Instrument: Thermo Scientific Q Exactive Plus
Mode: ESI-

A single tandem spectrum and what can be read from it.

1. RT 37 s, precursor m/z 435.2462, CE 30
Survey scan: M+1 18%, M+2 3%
57.9512 2
96.9561 2
145.0981 32 C6H13N2O2-
174.9559 5
204.2449 3
214.1937 3
229.2030 17 C11H25N4O-
258.1811 4
273.1932 100 C12H25N4O3-
274.1975 4
288.9365 4
315.2055 5
345.2144 72 C15H29N4O5-
346.2163 4
375.2268 6
417.2373 3
435.2462 35 C18H35N4O8- (precursor)
ID: Ion C18H35N4O8-, likely [M-H]- of C18H36N4O8; structure open. Likely class: Carboxylic acids and derivatives.
Structure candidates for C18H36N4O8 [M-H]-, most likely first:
  0.10 NCCCCC(NC(=O)C(CCCCN)NCC(=O)C(O)C(O)C(O)CO)C(=O)O (in silico)
  0.07 NCCCCC(NC(=O)C(N)CCCCNCC(=O)C(O)C(O)C(O)CO)C(=O)O (in silico)
  0.83 not listed
